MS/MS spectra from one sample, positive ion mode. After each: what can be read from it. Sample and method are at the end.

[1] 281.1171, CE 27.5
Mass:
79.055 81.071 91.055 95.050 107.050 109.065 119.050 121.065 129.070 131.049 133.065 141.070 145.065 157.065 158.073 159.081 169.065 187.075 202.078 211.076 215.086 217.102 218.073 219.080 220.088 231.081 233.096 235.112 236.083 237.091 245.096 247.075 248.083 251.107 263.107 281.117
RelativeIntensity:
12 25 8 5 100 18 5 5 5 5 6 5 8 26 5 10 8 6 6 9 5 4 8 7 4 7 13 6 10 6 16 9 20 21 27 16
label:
[C6H7+] [C6H9+] [C7H7+] [C6H7O+] [C7H7O+] [C7H9O+] [C8H7O+] [C8H9O+] [C10H9+] [C9H7O+] [C9H9O+] [C11H9+] [C10H9O+] [C11H9O+] - [C11H11O+] [C12H9O+] [C12H11O2+ (C6H6O lost)] - [C14H11O2+ (C4H6O lost)] [C17H11+ (CH6O3 lost)] [C17H13+ (CH2O2 + H2O lost)] - [C16H11O+ (C2H6O2 lost)] - [C17H11O+ (CH6O2 lost)] [C17H13O+ (CH4O2 lost)] [C17H15O+ (CH2O2 lost)] - [C16H13O2+ (C2H4O lost)] [C18H13O+ (2 H2O lost)] [C17H11O2+ (CH6O lost)] [C17H12O2+•] [C17H15O2+ (CH2O lost)] [C18H15O2+ (H2O lost)] [C18H17O3+ precursor]
What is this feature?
The ion is C18H17O3+.

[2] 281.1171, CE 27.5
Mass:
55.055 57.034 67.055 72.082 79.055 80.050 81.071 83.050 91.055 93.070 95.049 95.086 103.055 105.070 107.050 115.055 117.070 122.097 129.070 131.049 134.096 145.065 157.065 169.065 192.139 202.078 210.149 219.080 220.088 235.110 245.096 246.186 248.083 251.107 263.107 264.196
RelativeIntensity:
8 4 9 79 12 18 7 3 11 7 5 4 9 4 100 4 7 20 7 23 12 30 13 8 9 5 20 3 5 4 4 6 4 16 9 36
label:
[C4H7+] - [C5H7+] - [C6H7+] - [C6H9+] - [C7H7+] [C7H9+] [C6H7O+] [C7H11+] [C8H7+] [C8H9+] [C7H7O+] - [C9H9+] - [C10H9+] [C9H7O+] - [C10H9O+] [C11H9O+] [C12H9O+] - - - - - - - - - [C17H15O2+ (CH2O lost)] [C18H15O2+ (H2O lost)] -
What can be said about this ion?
The ion is C18H17O3+.

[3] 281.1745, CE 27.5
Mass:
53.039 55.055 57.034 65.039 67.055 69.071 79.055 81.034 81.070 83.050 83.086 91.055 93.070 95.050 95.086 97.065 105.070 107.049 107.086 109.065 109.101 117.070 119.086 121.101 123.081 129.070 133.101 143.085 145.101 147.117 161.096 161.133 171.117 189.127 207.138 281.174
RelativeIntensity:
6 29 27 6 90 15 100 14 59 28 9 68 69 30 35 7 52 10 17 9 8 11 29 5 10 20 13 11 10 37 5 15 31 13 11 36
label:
[C4H5+] [C4H7+] [C3H5O+] [C5H5+] [C5H7+] [C5H9+] [C6H7+] [C5H5O+] [C6H9+] [C5H7O+] [C6H11+] [C7H7+] [C7H9+] [C6H7O+] [C7H11+] [C6H9O+] [C8H9+] [C7H7O+] [C8H11+] [C7H9O+] [C8H13+] [C9H9+] [C9H11+] [C9H13+] [C8H11O+] [C10H9+] [C10H13+] [C11H11+] [C11H13+] [C11H15+] [C11H13O+] [C12H17+] [C13H15+] [C13H17O+ (C3H8O3 lost)] - [C16H25O4+ precursor]
Which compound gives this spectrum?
The ion is C16H25O4+.

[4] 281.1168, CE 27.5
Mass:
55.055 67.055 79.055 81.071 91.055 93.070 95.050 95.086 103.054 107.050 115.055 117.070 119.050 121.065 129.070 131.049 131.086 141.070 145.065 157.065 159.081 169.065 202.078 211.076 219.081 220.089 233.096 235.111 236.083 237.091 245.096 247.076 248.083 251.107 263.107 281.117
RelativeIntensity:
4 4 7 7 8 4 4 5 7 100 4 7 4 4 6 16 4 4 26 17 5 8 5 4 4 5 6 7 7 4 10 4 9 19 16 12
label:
- [C5H7+] [C6H7+] [C6H9+] [C7H7+] - - [C7H11+] [C8H7+] [C7H7O+] [C9H7+] [C9H9+] [C8H7O+] - [C10H9+] [C9H7O+] [C10H11+] [C11H9+] [C10H9O+] [C11H9O+] [C11H11O+] [C12H9O+] - - [C16H11O+ (C2H6O2 lost)] - - - - [C16H13O2+ (C2H4O lost)] [C18H13O+ (2 H2O lost)] [C17H11O2+ (CH6O lost)] - [C17H15O2+ (CH2O lost)] [C18H15O2+ (H2O lost)] [C18H17O3+ precursor]
Best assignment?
The ion is C18H17O3+.

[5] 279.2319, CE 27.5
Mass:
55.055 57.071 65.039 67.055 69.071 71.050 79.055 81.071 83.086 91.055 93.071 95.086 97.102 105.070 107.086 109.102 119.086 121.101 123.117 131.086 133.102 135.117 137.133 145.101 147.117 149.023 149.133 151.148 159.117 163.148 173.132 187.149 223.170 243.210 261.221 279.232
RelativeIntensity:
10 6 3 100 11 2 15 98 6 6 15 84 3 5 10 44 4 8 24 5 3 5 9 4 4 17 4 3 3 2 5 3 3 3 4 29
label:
[C4H7+] [C4H9+] - [C5H7+] [C5H9+] - [C6H7+] [C6H9+] [C6H11+] [C7H7+] [C7H9+] [C7H11+] - [C8H9+] [C8H11+] [C8H13+] - [C9H13+] [C9H15+] [C10H11+] - [C10H15+] [C10H17+] - [C11H15+] - - - - - - - - - - [C18H31O2+ precursor]
Annotation?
The ion is C18H31O2+. Class: Fatty Acyls.

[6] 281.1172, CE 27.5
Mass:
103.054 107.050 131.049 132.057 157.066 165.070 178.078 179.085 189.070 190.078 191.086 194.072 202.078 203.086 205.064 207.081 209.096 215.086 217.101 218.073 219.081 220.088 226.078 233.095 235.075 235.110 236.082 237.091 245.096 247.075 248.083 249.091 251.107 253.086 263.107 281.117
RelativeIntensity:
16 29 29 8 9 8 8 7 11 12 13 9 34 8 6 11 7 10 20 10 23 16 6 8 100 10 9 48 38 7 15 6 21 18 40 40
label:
[C8H7+] [C7H7O+] [C9H7O+] - [C11H9O+] [C13H9+] - [C14H11+] [C15H9+ (C3H8O3 lost)] [C15H10+•] [C15H11+ (C3H6O3 lost)] - [C16H10+•] [C16H11+ (C2H6O3 lost)] - [C15H11O+ (C3H6O2 lost)] [C15H13O+ (C3H4O2 lost)] [C17H11+ (CH6O3 lost)] [C17H13+ (CH2O2 + H2O lost)] - [C16H11O+ (C2H6O2 lost)] [C16H12O+•] - - [C16H11O2+ (C2H6O lost)] - - [C16H13O2+ (C2H4O lost)] [C18H13O+ (2 H2O lost)] [C17H11O2+ (CH6O lost)] [C17H12O2+•] - [C17H15O2+ (CH2O lost)] [C16H13O3+ (C2H4 lost)] [C18H15O2+ (H2O lost)] [C18H17O3+ precursor]
Best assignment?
The ion is C18H17O3+.

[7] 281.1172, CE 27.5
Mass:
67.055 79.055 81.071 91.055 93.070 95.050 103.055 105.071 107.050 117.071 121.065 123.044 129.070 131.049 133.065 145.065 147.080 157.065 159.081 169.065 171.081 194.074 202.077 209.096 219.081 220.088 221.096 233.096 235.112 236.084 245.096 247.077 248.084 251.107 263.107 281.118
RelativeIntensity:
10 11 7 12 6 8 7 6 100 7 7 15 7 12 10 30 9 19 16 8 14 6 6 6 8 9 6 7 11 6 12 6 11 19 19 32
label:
[C5H7+] [C6H7+] [C6H9+] [C7H7+] [C7H9+] [C6H7O+] [C8H7+] [C8H9+] [C7H7O+] [C9H9+] [C8H9O+] [C7H7O2+] [C10H9+] [C9H7O+] [C9H9O+] [C10H9O+] [C10H11O+] [C11H9O+] [C11H11O+] [C12H9O+] [C12H11O+] - - [C15H13O+ (C3H4O2 lost)] [C16H11O+ (C2H6O2 lost)] - [C16H13O+ (C2H4O2 lost)] [C17H13O+ (CH4O2 lost)] [C17H15O+ (CH2O2 lost)] - [C18H13O+ (2 H2O lost)] [C17H11O2+ (CH6O lost)] [C17H12O2+•] [C17H15O2+ (CH2O lost)] [C18H15O2+ (H2O lost)] [C18H17O3+ precursor]
What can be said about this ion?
The ion is C18H17O3+.

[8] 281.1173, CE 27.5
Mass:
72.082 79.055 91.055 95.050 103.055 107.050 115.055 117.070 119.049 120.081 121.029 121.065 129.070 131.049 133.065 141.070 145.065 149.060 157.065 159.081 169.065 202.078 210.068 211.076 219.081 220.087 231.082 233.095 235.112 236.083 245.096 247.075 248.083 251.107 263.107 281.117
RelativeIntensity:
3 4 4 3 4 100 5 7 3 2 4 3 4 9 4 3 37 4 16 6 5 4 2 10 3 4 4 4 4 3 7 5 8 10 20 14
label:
- - [C7H7+] - [C8H7+] [C7H7O+] [C9H7+] [C9H9+] - - - - [C10H9+] [C9H7O+] - - [C10H9O+] - [C11H9O+] [C11H11O+] [C12H9O+] - - [C14H11O2+ (C4H6O lost)] - - [C17H11O+ (CH6O2 lost)] - [C17H15O+ (CH2O2 lost)] - [C18H13O+ (2 H2O lost)] - - [C17H15O2+ (CH2O lost)] [C18H15O2+ (H2O lost)] [C18H17O3+ precursor]
What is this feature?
The ion is C18H17O3+.

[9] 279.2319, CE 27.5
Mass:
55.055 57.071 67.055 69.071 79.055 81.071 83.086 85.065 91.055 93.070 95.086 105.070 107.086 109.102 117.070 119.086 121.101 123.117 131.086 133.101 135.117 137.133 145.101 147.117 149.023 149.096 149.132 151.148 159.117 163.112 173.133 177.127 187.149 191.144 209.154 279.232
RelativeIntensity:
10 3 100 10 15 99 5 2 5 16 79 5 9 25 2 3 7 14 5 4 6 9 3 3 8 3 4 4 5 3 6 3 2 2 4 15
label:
[C4H7+] - [C5H7+] [C5H9+] [C6H7+] [C6H9+] [C6H11+] - [C7H7+] [C7H9+] [C7H11+] [C8H9+] [C8H11+] [C8H13+] - - [C9H13+] [C9H15+] [C10H11+] - [C10H15+] [C10H17+] - - - - - [C11H19+] - - - - - - - [C18H31O2+ precursor]
What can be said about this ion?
The ion is C18H31O2+. Class: Fatty Acyls.

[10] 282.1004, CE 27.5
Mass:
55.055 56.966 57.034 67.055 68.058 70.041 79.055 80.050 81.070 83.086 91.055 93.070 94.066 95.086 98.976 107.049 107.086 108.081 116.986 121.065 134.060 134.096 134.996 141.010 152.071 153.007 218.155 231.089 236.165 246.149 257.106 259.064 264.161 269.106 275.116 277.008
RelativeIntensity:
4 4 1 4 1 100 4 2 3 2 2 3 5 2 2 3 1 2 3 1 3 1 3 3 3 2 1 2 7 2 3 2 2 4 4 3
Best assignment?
No annotation.

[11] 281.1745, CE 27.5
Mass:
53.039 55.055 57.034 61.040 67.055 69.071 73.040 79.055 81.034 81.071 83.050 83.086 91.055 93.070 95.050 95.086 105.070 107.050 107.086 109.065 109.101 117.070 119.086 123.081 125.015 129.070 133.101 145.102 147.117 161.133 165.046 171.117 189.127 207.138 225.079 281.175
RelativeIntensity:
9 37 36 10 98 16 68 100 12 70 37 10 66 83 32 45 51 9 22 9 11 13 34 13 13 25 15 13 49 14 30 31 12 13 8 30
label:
[C4H5+] [C4H7+] [C3H5O+] - [C5H7+] [C5H9+] - [C6H7+] [C5H5O+] [C6H9+] [C5H7O+] [C6H11+] [C7H7+] [C7H9+] [C6H7O+] [C7H11+] [C8H9+] [C7H7O+] [C8H11+] [C7H9O+] [C8H13+] [C9H9+] [C9H11+] [C8H11O+] - [C10H9+] [C10H13+] [C11H13+] [C11H15+] [C12H17+] - [C13H15+] [C13H17O+ (C3H8O3 lost)] [C13H19O2+ (C3H6O2 lost)] - [C16H25O4+ precursor]
What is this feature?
The ion is C16H25O4+.

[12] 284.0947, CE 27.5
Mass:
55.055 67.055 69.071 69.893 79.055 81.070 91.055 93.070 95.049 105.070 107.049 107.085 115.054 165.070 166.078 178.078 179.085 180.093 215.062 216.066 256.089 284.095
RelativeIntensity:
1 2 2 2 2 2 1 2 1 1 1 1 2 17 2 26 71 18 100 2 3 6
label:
- - - - - - - - - - - - - [C13H9+] - [C14H10+•] [C14H11+] [C14H12+•] [C14H12Cl+ (C2H3N3 lost)] - - [C16H15ClN3+ precursor]
What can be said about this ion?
Likely formula C16H14ClN3 ([M+H]+, ion C16H15ClN3+). Class: Benzene and substituted derivatives.

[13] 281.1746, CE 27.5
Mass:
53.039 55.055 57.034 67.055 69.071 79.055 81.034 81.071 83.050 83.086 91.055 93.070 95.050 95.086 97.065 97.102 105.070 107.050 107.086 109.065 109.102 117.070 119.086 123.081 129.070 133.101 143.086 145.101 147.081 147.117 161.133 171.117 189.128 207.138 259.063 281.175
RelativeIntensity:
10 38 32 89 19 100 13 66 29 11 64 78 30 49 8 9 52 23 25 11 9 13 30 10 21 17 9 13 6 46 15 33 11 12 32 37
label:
[C4H5+] [C4H7+] [C3H5O+] [C5H7+] [C5H9+] [C6H7+] [C5H5O+] [C6H9+] [C5H7O+] [C6H11+] [C7H7+] [C7H9+] [C6H7O+] [C7H11+] [C6H9O+] [C7H13+] [C8H9+] [C7H7O+] [C8H11+] [C7H9O+] [C8H13+] [C9H9+] [C9H11+] [C8H11O+] [C10H9+] [C10H13+] [C11H11+] [C11H13+] [C10H11O+] [C11H15+] [C12H17+] [C13H15+] [C13H17O+ (C3H8O3 lost)] [C13H19O2+ (C3H6O2 lost)] - [C16H25O4+ precursor]
Identity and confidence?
The ion is C16H25O4+.

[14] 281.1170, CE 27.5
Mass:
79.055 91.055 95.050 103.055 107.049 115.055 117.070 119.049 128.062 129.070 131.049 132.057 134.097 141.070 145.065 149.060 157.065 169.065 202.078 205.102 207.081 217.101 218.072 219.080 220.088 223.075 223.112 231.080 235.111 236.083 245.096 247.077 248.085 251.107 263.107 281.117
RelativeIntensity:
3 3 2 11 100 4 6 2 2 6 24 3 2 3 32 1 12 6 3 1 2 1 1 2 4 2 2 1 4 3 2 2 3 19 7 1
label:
- - - [C8H7+] [C7H7O+] - [C9H9+] - - [C10H9+] [C9H7O+] - - - [C10H9O+] - [C11H9O+] [C12H9O+] - - - - - - - - - - [C17H15O+ (CH2O2 lost)] - - - - [C17H15O2+ (CH2O lost)] [C18H15O2+ (H2O lost)] [C18H17O3+ precursor]
What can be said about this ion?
The ion is C18H17O3+.

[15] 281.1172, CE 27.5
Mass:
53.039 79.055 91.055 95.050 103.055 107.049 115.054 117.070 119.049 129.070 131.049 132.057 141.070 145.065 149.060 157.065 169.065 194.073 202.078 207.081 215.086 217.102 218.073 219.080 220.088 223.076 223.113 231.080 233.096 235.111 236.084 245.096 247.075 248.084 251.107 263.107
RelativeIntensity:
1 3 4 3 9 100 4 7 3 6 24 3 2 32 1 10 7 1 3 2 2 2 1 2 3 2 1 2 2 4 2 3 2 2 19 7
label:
- - [C7H7+] - [C8H7+] [C7H7O+] [C9H7+] [C9H9+] - [C10H9+] [C9H7O+] - - [C10H9O+] - [C11H9O+] [C12H9O+] - - - - - - - - - - - - [C17H15O+ (CH2O2 lost)] - - - - [C17H15O2+ (CH2O lost)] [C18H15O2+ (H2O lost)]
Identity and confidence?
The ion is C18H17O3+.

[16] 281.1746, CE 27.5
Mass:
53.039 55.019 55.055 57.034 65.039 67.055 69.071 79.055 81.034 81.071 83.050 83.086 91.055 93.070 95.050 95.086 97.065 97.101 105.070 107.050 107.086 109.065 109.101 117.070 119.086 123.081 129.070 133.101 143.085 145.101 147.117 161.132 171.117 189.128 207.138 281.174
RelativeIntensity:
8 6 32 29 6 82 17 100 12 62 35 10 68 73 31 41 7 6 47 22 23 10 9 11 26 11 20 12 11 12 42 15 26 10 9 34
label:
[C4H5+] [C3H3O+] [C4H7+] [C3H5O+] [C5H5+] [C5H7+] [C5H9+] [C6H7+] [C5H5O+] [C6H9+] [C5H7O+] [C6H11+] [C7H7+] [C7H9+] [C6H7O+] [C7H11+] [C6H9O+] [C7H13+] [C8H9+] [C7H7O+] [C8H11+] [C7H9O+] [C8H13+] [C9H9+] [C9H11+] [C8H11O+] [C10H9+] [C10H13+] [C11H11+] [C11H13+] [C11H15+] [C12H17+] [C13H15+] [C13H17O+ (C3H8O3 lost)] [C13H19O2+ (C3H6O2 lost)] [C16H25O4+ precursor]
What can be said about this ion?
The ion is C16H25O4+.

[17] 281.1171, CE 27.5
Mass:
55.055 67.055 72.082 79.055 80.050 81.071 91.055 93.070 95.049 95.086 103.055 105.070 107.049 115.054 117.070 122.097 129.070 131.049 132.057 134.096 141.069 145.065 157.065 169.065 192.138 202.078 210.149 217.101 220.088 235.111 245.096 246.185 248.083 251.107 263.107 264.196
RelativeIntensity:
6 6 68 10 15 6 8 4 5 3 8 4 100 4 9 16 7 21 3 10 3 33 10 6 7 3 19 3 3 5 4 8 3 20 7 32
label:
[C4H7+] [C5H7+] - [C6H7+] - [C6H9+] [C7H7+] [C7H9+] [C6H7O+] - [C8H7+] [C8H9+] [C7H7O+] - [C9H9+] - [C10H9+] [C9H7O+] - - - [C10H9O+] [C11H9O+] [C12H9O+] - - - - - - - - - [C17H15O2+ (CH2O lost)] [C18H15O2+ (H2O lost)] -
Which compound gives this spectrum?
The ion is C18H17O3+.

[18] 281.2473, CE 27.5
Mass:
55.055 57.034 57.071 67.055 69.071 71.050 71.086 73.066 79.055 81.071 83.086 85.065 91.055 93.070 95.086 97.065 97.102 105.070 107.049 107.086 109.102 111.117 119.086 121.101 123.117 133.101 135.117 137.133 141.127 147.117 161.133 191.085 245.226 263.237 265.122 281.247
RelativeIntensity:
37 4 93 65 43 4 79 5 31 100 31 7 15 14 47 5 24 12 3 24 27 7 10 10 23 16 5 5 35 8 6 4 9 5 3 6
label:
[C4H7+] - [C4H9+] [C5H7+] [C5H9+] [C4H7O+] [C5H11+] [C4H9O+] [C6H7+] [C6H9+] [C6H11+] [C5H9O+] [C7H7+] [C7H9+] [C7H11+] [C6H9O+] [C7H13+] [C8H9+] - [C8H11+] [C8H13+] [C8H15+] [C9H11+] [C9H13+] [C9H15+] [C10H13+] [C10H15+] [C10H17+] [C9H17O+] [C11H15+] - - [C18H29+ (2 H2O lost)] [C18H31O+ (H2O lost)] - [C18H33O2+ precursor]
Which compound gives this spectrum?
The ion is C18H33O2+. Class: Fatty Acyls.
Possible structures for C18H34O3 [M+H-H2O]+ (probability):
  10-Oxooctadecanoic acid, CCCCCCCCC(=O)CCCCCCCCC(=O)O 0.30
  FA 18:1+1O, CCCCCCCCC1OC1CCCCCCCC(=O)O 0.03
  none of these 0.67

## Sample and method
Species named by the depositors: Cucurbita moschata
Mass spectrometer: Q Exactive
Study: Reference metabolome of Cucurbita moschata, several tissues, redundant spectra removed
